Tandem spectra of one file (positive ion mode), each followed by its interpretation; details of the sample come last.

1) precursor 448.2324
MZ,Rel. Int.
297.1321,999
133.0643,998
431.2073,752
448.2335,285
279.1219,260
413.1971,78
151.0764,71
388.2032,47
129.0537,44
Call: Ion C24H34NO7+, likely [M+NH4]+ of C24H30O7; structure open. It comes off at 39 s.
Fragment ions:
- m/z 129.0537 C6H9O3+
- m/z 133.0643 C9H9O+
- m/z 151.0764 C9H11O2+
- m/z 279.1219 C15H19O5+ loss of C9H15NO2
- m/z 297.1321 C15H21O6+ loss of C9H13NO
- m/z 413.1971 C24H29O6+ loss of H2O + NH3
- m/z 431.2073 C24H31O7+ loss of NH3
- m/z 448.2335 precursor

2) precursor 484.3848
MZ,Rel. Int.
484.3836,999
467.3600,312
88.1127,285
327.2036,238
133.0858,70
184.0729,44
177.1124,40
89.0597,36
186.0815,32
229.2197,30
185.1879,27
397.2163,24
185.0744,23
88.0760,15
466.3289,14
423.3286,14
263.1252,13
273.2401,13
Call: Ion formula C24H54NO8+; adduct and structure open. Likely class: Organooxygen compounds. It comes off at 65 s.
Fragment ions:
- m/z 89.0597 C4H9O2+
- m/z 133.0858 C6H13O3+
- m/z 177.1124 C8H17O4+
- m/z 184.0729 C9H12O4+•
- m/z 327.2036 C14H31O8+ loss of C10H23N
- m/z 467.3600 C24H51O8+ loss of NH3
- m/z 484.3836 precursor

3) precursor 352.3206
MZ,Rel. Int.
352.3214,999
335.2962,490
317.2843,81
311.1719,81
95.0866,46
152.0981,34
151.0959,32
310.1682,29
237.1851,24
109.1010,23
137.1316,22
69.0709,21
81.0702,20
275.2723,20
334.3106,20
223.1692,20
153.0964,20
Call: Ion formula C22H42NO2+; adduct and structure open. It comes off at 127 s.
Fragment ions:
- m/z 69.0709 C5H9+
- m/z 81.0702 C6H9+
- m/z 95.0866 C7H11+
- m/z 109.1010 C8H13+
- m/z 137.1316 C10H17+
- m/z 223.1692 C14H23O2+ loss of C8H19N
- m/z 237.1851 C15H25O2+ loss of C7H17N
- m/z 275.2723 C20H35+ loss of C2H7NO2
- m/z 317.2843 C22H37O+ loss of H2O + NH3
- m/z 334.3106 C22H40NO+ loss of H2O
- m/z 335.2962 C22H39O2+ loss of NH3
- m/z 352.3214 precursor

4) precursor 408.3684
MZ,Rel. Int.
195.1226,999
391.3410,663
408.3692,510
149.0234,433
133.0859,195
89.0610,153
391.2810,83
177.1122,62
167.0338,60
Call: Ion C22H50NO5+, likely [M+NH4]+ of C22H46O5; structure open. It comes off at 151 s.
Fragment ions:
- m/z 195.1226 C8H19O5+
- m/z 391.3410 C22H47O5+ loss of NH3
- m/z 408.3692 precursor
Candidates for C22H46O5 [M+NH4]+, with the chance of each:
- 2-[2-[2-(2-tetradecoxyethoxy)ethoxy]ethoxy]ethanol, CCCCCCCCCCCCCCOCCOCCOCCOCCO, p=0.55
- something else, p=0.45

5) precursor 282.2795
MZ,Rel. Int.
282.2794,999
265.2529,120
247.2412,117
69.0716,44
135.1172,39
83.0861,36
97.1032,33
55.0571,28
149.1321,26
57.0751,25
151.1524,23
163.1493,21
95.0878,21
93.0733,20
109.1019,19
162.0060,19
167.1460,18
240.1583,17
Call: Ion C18H36NO+, likely [M+H]+ of C18H35NO; structure open. Likely class: Fatty Acyls. It comes off at 158 s.
Fragment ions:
- m/z 83.0861 C6H11+ loss of C12H25NO
- m/z 109.1019 C8H13+ loss of C10H23NO
- m/z 135.1172 C10H15+ loss of C8H21NO
- m/z 149.1321 C11H17+ loss of C7H19NO
- m/z 247.2412 C18H31+ loss of H2O + NH3
- m/z 265.2529 C18H33O+ loss of NH3
- m/z 282.2794 precursor

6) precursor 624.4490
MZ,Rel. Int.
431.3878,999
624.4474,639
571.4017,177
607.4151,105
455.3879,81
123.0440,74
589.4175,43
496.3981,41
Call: Ion C35H62NO8+, likely [M+NH4]+ of C35H58O8; structure open. It comes off at 229 s.
Fragment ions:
- m/z 123.0440 C7H7O2+
- m/z 431.3878 C29H51O2+ loss of C6H11NO6
- m/z 455.3879 C31H51O2+ loss of C4H11NO6
- m/z 496.3981 C29H54NO5+ loss of C6H8O3
- m/z 571.4017 C35H55O6+ loss of 2 H2O + NH3
- m/z 624.4474 precursor
Candidates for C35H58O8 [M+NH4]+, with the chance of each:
- CCCCCCCCCCCCCCCCCCCCCC=Cc1cc(O)cc(OC2OC(C(=O)O)C(O)C(O)C2O)c1 (in silico), p=0.21
- something else, p=0.79

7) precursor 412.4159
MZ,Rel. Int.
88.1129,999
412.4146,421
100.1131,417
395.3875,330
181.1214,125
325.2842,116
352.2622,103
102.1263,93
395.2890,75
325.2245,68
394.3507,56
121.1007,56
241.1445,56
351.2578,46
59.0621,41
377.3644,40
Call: Ion formula C26H54NO2+; adduct and structure open. It comes off at 243 s.
Fragment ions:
- m/z 88.1129 C5H14N+
- m/z 100.1131 C6H14N+
- m/z 121.1007 C9H13+
- m/z 395.3875 C26H51O2+ loss of NH3
- m/z 412.4146 precursor

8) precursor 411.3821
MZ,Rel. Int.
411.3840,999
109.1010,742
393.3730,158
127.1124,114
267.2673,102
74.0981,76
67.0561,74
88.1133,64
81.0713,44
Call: Ion formula C26H51O3+; adduct and structure open. Another ion of the same compound would help confirm this. It comes off at 270 s.
Fragment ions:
- m/z 109.1010 C8H13+
- m/z 127.1124 C8H15O+
- m/z 267.2673 C18H35O+ loss of C8H16O2
- m/z 393.3730 C26H49O2+ loss of H2O
- m/z 411.3840 precursor

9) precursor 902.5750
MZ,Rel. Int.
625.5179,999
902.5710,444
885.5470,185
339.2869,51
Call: Level 3: PI 38:5 | C47H81O13P | [M+NH4]+. It comes off at 318 s.
Fragment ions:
- m/z 885.5470 C47H82O13P+ loss of NH3
- m/z 902.5710 precursor

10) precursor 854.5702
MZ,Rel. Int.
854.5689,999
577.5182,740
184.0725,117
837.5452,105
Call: [M+NH4]+ of PI 34:1, C43H81O13P (rule-based lipid annotation). It comes off at 333 s.
Fragment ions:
- m/z 577.5182 C37H69O4+
- m/z 837.5452 C43H82O13P+ loss of NH3
- m/z 854.5689 precursor

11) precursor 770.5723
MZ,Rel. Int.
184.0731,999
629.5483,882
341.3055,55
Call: Ion formula C43H81NO8P+; adduct and structure open. Likely class: Glycerophospholipids. It comes off at 434 s.
Fragment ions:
- m/z 184.0731 C5H15NO4P+
- m/z 341.3055 C21H41O3+
- m/z 629.5483 C41H73O4+ loss of C2H8NO4P

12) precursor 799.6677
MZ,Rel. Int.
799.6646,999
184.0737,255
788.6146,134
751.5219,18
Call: Fragments are those of a sphingomyelin. Mass fits SM 41:2;O2, C46H91N2O6P, as [M+H]+. It comes off at 445 s.
Fragment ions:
- m/z 184.0737 C5H15NO4P+
- m/z 799.6646 precursor

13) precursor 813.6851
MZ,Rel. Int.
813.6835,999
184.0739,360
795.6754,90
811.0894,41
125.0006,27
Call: Lipid: SM 42:2;O2 (C47H93N2O6P, [M+H]+). It comes off at 463 s.
Fragment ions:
- m/z 125.0006 C2H6O4P+
- m/z 184.0739 C5H15NO4P+
- m/z 795.6754 C47H92N2O5P+ loss of H2O
- m/z 813.6835 precursor

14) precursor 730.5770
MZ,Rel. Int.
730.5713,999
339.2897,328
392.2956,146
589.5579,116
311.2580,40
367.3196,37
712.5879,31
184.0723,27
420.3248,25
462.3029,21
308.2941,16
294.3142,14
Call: Ion formula C41H81NO7P+; adduct and structure open. Likely class: Glycerophospholipids. It comes off at 464 s.
Fragment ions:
- m/z 184.0723 C5H15NO4P+
- m/z 294.3142 C20H40N+
- m/z 308.2941 C20H38NO+
- m/z 311.2580 C19H35O3+
- m/z 339.2897 C21H39O3+
- m/z 367.3196 C23H43O3+
- m/z 392.2956 C27H38NO+
- m/z 420.3248 C22H47NO4P+
- m/z 589.5579 C39H73O3+ loss of C2H8NO4P
- m/z 730.5713 precursor

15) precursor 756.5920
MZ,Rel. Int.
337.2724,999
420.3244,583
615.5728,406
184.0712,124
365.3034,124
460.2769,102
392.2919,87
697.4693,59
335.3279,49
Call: Ion formula C43H83NO7P+; adduct and structure open. It comes off at 475 s.
Fragment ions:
- m/z 337.2724 C21H37O3+
- m/z 365.3034 C23H41O3+
- m/z 392.2919 C20H43NO4P+
- m/z 420.3244 C22H47NO4P+
- m/z 615.5728 C41H75O3+ loss of C2H8NO4P

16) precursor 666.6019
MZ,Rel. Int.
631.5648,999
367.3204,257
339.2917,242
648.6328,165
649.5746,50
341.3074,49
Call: Ion formula C41H80NO5+; adduct and structure open. Likely class: Glycerolipids. It comes off at 510 s.
Fragment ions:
- m/z 367.3204 C23H43O3+
- m/z 631.5648 C41H75O4+ loss of H2O + NH3
- m/z 649.5746 C41H77O5+ loss of NH3

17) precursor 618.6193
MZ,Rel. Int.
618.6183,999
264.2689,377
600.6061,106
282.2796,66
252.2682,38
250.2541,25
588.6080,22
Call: Ion formula C41H80NO2+; adduct and structure open. Likely class: Sphingolipids. It comes off at 520 s.
Fragment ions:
- m/z 250.2541 C17H32N+
- m/z 252.2682 C17H34N+
- m/z 264.2689 C18H34N+
- m/z 282.2796 C18H36NO+
- m/z 588.6080 C40H78NO+ loss of CH2O
- m/z 600.6061 C41H78NO+ loss of H2O
- m/z 618.6183 precursor

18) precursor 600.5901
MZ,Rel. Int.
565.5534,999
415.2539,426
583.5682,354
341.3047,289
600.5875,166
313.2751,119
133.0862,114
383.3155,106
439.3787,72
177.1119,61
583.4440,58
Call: Ion C37H78NO4+, likely [M+NH4]+ of C37H74O4; structure open. It comes off at 533 s.
Fragment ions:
- m/z 313.2751 C19H37O3+
- m/z 565.5534 C37H73O3+ loss of H2O + NH3
- m/z 583.5682 C37H75O4+ loss of NH3
- m/z 600.5875 precursor

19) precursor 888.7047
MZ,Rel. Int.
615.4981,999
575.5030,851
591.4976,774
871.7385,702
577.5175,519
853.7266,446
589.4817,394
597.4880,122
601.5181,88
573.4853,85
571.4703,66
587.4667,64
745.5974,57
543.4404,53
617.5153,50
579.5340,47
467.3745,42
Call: Best ion formula, uncertain: C57H94NO6+. It comes off at 570 s.
Fragment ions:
- m/z 467.3745 C28H51O5+
- m/z 543.4404 C35H59O4+
- m/z 571.4703 C37H63O4+
- m/z 573.4853 C37H65O4+
- m/z 575.5030 C37H67O4+
- m/z 577.5175 C37H69O4+
- m/z 579.5340 C37H71O4+
- m/z 587.4667 C37H63O5+
- m/z 589.4817 C37H65O5+
- m/z 591.4976 C37H67O5+
- m/z 597.4880 C39H65O4+
- m/z 601.5181 C39H69O4+
- m/z 615.4981 C39H67O5+
- m/z 617.5153 C39H69O5+

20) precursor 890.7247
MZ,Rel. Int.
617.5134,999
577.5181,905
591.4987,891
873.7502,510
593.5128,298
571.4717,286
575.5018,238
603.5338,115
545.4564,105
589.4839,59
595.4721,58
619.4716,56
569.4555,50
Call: Best ion formula, uncertain: C57H96NO6+. It comes off at 573 s.
Fragment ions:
- m/z 545.4564 C35H61O4+
- m/z 569.4555 C37H61O4+
- m/z 571.4717 C37H63O4+
- m/z 575.5018 C37H67O4+
- m/z 577.5181 C37H69O4+
- m/z 589.4839 C37H65O5+
- m/z 591.4987 C37H67O5+
- m/z 593.5128 C37H69O5+
- m/z 595.4721 C39H63O4+
- m/z 603.5338 C39H71O4+
- m/z 617.5134 C39H69O5+
- m/z 619.4716 C41H63O4+

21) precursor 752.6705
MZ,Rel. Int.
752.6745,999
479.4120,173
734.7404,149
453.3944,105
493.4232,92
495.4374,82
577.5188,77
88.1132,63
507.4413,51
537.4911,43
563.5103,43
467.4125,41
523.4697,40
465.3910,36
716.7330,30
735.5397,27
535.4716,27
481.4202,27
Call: Ion C46H90NO6+, likely [M+NH4]+ of C46H86O6; structure open. Likely class: Glycerolipids. It comes off at 581 s.
Fragment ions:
- m/z 453.3944 C28H53O4+
- m/z 465.3910 C29H53O4+
- m/z 467.4125 C29H55O4+
- m/z 479.4120 C30H55O4+
- m/z 493.4232 C31H57O4+
- m/z 507.4413 C32H59O4+
- m/z 523.4697 C33H63O4+
- m/z 535.4716 C34H63O4+
- m/z 537.4911 C34H65O4+
- m/z 577.5188 C37H69O4+ loss of C9H21NO2
- m/z 752.6745 precursor

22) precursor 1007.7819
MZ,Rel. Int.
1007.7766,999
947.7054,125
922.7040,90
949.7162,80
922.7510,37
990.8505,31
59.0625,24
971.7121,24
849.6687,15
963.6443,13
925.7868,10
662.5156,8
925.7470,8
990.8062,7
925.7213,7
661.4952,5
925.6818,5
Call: Ion formula C65H103N2O6+; adduct and structure open. Another ion of the same compound would help confirm this. It comes off at 583 s.
Fragment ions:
- m/z 662.5156 C43H68NO4+
- m/z 849.6687 C53H89N2O6+ loss of C12H14
- m/z 922.7040 C64H92NO3+ loss of CH11NO3
- m/z 922.7510 C61H98N2O4+•
- m/z 925.7213 C63H93N2O3+ loss of C2H10O3
- m/z 947.7054 C62H93NO6+•
- m/z 949.7162 C62H95NO6+•
- m/z 1007.7766 precursor

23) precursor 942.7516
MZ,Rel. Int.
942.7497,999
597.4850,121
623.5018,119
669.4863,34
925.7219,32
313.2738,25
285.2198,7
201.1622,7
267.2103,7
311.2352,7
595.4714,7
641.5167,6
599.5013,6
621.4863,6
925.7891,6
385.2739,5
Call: Ion formula C61H100NO6+; adduct and structure open. Likely class: Glycerolipids. It comes off at 593 s.
Fragment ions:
- m/z 267.2103 C20H27+
- m/z 285.2198 C20H29O+
- m/z 311.2352 C22H31O+
- m/z 313.2738 C19H37O3+
- m/z 385.2739 C25H37O3+
- m/z 595.4714 C39H63O4+
- m/z 597.4850 C39H65O4+
- m/z 599.5013 C39H67O4+
- m/z 621.4863 C41H65O4+
- m/z 623.5018 C41H67O4+
- m/z 641.5167 C41H69O5+
- m/z 669.4863 C45H65O4+
- m/z 942.7497 precursor

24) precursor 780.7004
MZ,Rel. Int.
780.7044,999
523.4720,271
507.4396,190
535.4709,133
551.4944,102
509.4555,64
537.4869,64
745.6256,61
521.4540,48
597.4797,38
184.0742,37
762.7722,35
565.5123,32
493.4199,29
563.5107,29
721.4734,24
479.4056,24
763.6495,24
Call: Ion formula C48H94NO6+; adduct and structure open. Likely class: Glycerolipids. It comes off at 599 s.
Fragment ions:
- m/z 184.0742 C9H12O4+•
- m/z 507.4396 C32H59O4+
- m/z 509.4555 C32H61O4+
- m/z 521.4540 C33H61O4+
- m/z 523.4720 C33H63O4+
- m/z 535.4709 C34H63O4+
- m/z 537.4869 C34H65O4+
- m/z 780.7044 precursor

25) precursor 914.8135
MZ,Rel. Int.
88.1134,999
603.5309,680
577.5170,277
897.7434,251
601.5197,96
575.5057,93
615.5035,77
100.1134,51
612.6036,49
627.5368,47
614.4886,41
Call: The ion is best explained as C58H108NO6+. It comes off at 600 s.
Fragment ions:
- m/z 575.5057 C37H67O4+
- m/z 577.5170 C37H69O4+
- m/z 601.5197 C39H69O4+
- m/z 627.5368 C41H71O4+

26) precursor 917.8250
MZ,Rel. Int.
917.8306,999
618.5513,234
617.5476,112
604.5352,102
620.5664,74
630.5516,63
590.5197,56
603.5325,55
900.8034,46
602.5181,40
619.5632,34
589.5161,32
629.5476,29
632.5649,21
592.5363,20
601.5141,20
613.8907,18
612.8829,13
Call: Best ion formula, uncertain: C57H109N2O6+. Another ion of the same compound would help confirm this. It comes off at 640 s.
Fragment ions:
- m/z 601.5141 C34H69N2O6+
- m/z 602.5181 C38H68NO4+
- m/z 632.5649 C40H74NO4+
- m/z 900.8034 C57H106NO6+ loss of NH3
- m/z 917.8306 precursor

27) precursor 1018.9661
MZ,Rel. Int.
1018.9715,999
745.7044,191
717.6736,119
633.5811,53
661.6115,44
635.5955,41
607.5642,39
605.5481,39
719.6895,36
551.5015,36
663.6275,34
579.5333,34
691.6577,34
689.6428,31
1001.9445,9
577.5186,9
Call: Best ion formula, uncertain: C65H128NO6+. It comes off at 726 s.
Fragment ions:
- m/z 577.5186 C37H69O4+
- m/z 579.5333 C37H71O4+
- m/z 605.5481 C39H73O4+
- m/z 607.5642 C39H75O4+
- m/z 633.5811 C41H77O4+
- m/z 635.5955 C41H79O4+
- m/z 661.6115 C43H81O4+
- m/z 663.6275 C43H83O4+
- m/z 689.6428 C45H85O4+
- m/z 691.6577 C45H87O4+
- m/z 717.6736 C47H89O4+
- m/z 719.6895 C47H91O4+
- m/z 745.7044 C49H93O4+
- m/z 1001.9445 C65H125O6+ loss of NH3
- m/z 1018.9715 precursor

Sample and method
Sample origin: Rattus norvegicus
Sex: Male
Strain: low capacity runner (LCR)
Time: 14 week of age
Material: plasma
Method: RP LC-QTOF
Treatment: untrained control
Study: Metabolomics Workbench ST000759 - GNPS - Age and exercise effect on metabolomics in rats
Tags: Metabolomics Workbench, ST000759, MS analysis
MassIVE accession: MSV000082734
